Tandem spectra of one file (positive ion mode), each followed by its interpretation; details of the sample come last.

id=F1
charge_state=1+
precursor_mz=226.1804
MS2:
226.1804 999 "C13H24NO2+ precursor"
208.1698 222 "C13H22NO+ (loss of H2O)"
180.1749 805 "C12H22N+ (loss of CH2O2)"
163.1483 365 "C12H19+ (loss of CH5NO2)"
121.1013 173 "C9H13+"
107.0856 195 "C8H11+"
97.1013 153 "C7H13+"
95.0856 233 "C7H11+"
83.0858 214 "C6H11+"
81.0701 262 "C6H9+"
Call: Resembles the [M+H-H2O]+ spectrum of Brassylic acid (O=C(O)CCCCCCCCCCCC(=O)O, m/z 227.1642); the precursor differs by +HN -O. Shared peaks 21, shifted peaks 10. That gives C13H24NO2+. Probably O replaced by NH (such as acid to amide); the site is not known. Treat the relationship as a lead only. Retention time: 8.9 min.

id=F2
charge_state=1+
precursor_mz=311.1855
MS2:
279.1593 562 "C16H23O4+ (loss of CH4O)"
275.1647 234 "C17H23O3+ (loss of 2 H2O)"
261.1489 386 "C16H21O3+ (loss of CH6O2)"
247.1698 248 "C16H23O2+ (loss of CH2O2 + H2O)"
237.1115 419 "C13H17O4+ (loss of C4H10O)"
233.1539 407 "C15H21O2+ (loss of C2H6O3)"
191.1069 278 "C12H15O2+"
129.0548 999 "C6H9O3+"
109.0650 372 "C7H9O+"
101.0599 788 "C5H9O2+"
Call: The ion is C17H27O5+. Estimated probability 0.91. Retention time: 8.8 min.

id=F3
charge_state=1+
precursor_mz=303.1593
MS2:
303.1594 305 "C18H23O4+ precursor"
271.1333 238 "C17H19O3+ (loss of CH4O)"
247.0968 187 "C14H15O4+ (loss of C4H8)"
243.1383 589 "C16H19O2+ (loss of C2H4O2)"
229.1226 728 "C15H17O2+ (loss of C3H6O2)"
187.0756 999 "C12H11O2+"
173.0600 480 "C11H9O2+"
161.0600 165 "C10H9O2+"
133.1014 236 "C10H13+"
131.0857 178 "C10H11+"
Call: The ion is C18H23O4+. Estimated probability 1.00. Retention time: 8.9 min.

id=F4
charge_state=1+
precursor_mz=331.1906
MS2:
331.1905 999 "C20H27O4+ precursor"
313.1800 405 "C20H25O3+ (loss of H2O)"
299.1282 323
285.1849 172 "C19H25O2+ (loss of CH2O2)"
269.1899 198 "C19H25O+ (loss of CH2O3)"
211.1123 187 "C15H15O+"
185.0962 221 "C13H13O+"
159.0807 359 "C11H11O+"
111.1170 306 "C8H15+"
109.1013 402 "C8H13+"
Call: The ion is C20H27O4+. Estimated probability 1.00. Retention time: 8.8 min.

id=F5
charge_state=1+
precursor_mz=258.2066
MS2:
241.1801 164 "C14H25O3+ (loss of NH3)"
226.1804 999 "C13H24NO2+ (loss of CH4O)"
223.1695 357 "C14H23O2+ (loss of H2O + NH3)"
208.1699 104 "C13H22NO+ (loss of CH6O2)"
187.1482 112 "C14H19+ (loss of H9NO3)"
180.1749 228 "C12H22N+ (loss of C2H6O3)"
163.1483 246 "C12H19+ (loss of C2H9NO3)"
121.1013 121 "C9H13+"
95.0857 109 "C7H11+"
81.0702 108 "C6H9+"
Call: The ion is C14H28NO3+. Estimated probability 1.00. Retention time: 9.0 min.

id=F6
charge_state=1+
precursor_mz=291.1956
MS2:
291.1954 421 "C18H27O3+ precursor"
273.1852 999 "C18H25O2+ (loss of H2O)"
259.1330 126
255.1746 142 "C18H23O+ (loss of 2 H2O)"
231.1756 283 "C16H23O+ (loss of C2H4O2)"
231.1391 163 "C15H19O2+ (loss of C3H8O)"
229.1590 147 "C16H21O+ (loss of C2H6O2)"
213.1640 94 "C16H21+ (loss of C2H6O3)"
203.1433 111 "C14H19O+ (loss of C4H8O2)"
175.1120 138 "C12H15O+"
Call: Ion C18H27O3+, likely [M+H]+ of C18H26O3; structure open. Estimated probability 0.96. Retention time: 9.0 min.

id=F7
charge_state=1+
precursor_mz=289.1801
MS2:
289.1802 999 "C18H25O3+ precursor"
271.1693 622 "C18H23O2+ (loss of H2O)"
229.1230 151 "C15H17O2+ (loss of C3H8O)"
221.1174 176 "C13H17O3+ (loss of C5H8)"
191.1069 253 "C12H15O2+ (loss of C6H10O)"
189.1278 139 "C13H17O+"
149.0962 179 "C10H13O+"
149.0599 538 "C9H9O2+"
147.0805 153 "C10H11O+"
121.1014 142 "C9H13+"
Call: The ion is C18H25O3+. Estimated probability 1.00. Retention time: 8.9 min.

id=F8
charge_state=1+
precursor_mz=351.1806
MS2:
351.1801 432 "C19H27O6+ precursor"
333.1694 490 "C19H25O5+ (loss of H2O)"
301.1437 555 "C18H21O4+ (loss of CH6O2)"
221.1538 434 "C14H21O2+"
205.1225 471 "C13H17O2+"
161.1326 529 "C12H17+"
147.1170 999 "C11H15+"
145.1013 631 "C11H13+"
131.0856 580 "C10H11+"
107.0856 465 "C8H11+"
Call: The ion is C19H27O6+. Estimated probability 0.99. Retention time: 9.0 min.

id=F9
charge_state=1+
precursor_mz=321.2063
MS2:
321.2057 437 "C19H29O4+ precursor"
303.1957 403 "C19H27O3+ (loss of H2O)"
303.1592 385
275.2007 767 "C18H27O2+ (loss of CH2O2)"
259.2057 479 "C18H27O+ (loss of CH2O3)"
257.1902 689 "C18H25O+ (loss of CH2O2 + H2O)"
243.1380 370 "C16H19O2+ (loss of C3H10O2)"
187.1120 422 "C13H15O+"
137.1325 410 "C10H17+"
81.0701 999 "C6H9+"
Call: Ion C19H29O4+, likely [M+H]+ of C19H28O4; structure open. Estimated probability 0.84. Retention time: 9.1 min.

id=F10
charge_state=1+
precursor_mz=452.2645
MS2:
225.1122 542 "C12H17O4+"
207.1018 999 "C12H15O3+"
189.0914 107 "C12H13O2+"
179.1070 129 "C11H15O2+"
163.1120 94 "C11H15O+"
161.0963 124 "C11H13O+"
151.0756 450 "C9H11O2+"
147.0806 146 "C10H11O+"
133.1014 102 "C10H13+"
119.0857 102 "C9H11+"
Call: Ion C24H38NO7+, likely [M+NH4]+ of C24H34O7; structure open. Estimated probability 0.98. Retention time: 9.1 min.

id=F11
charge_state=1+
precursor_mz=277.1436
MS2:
277.1438 238 "C16H21O4+ precursor"
259.1332 68 "C16H19O3+ (loss of H2O)"
231.1381 66 "C15H19O2+ (loss of CH2O2)"
217.1227 55 "C14H17O2+ (loss of C2H4O2)"
203.1067 999 "C13H15O2+ (loss of C3H6O2)"
185.0962 55 "C13H13O+ (loss of C3H8O3)"
161.0962 58 "C11H13O+"
149.0599 230 "C9H9O2+"
107.0492 96 "C7H7O+"
81.0337 60 "C5H5O+"
Call: The ion is C16H21O4+. Estimated probability 1.00. Retention time: 9.0 min.

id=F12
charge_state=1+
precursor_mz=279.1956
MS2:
261.1488 284
247.1695 999 "C16H23O2+ (loss of CH4O)"
247.1331 156
219.1381 210 "C14H19O2+ (loss of C3H8O)"
205.1228 193 "C13H17O2+ (loss of C4H10O)"
201.1639 212 "C15H21+ (loss of C2H6O3)"
159.1170 237 "C12H15+"
151.1118 236 "C10H15O+"
145.1013 237 "C11H13+"
107.0856 173 "C8H11+"
Call: The ion is C17H27O3+. Estimated probability 1.00. Retention time: 9.1 min.

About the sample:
Source given for the study: Ocean Environmental Samples
Instrument: Q Exactive
Method: Q Exactive
Setting: ocean, CCE P2107 cruise
Title: 220420 CCEP2107JA EnvMetabOrbi
Accession: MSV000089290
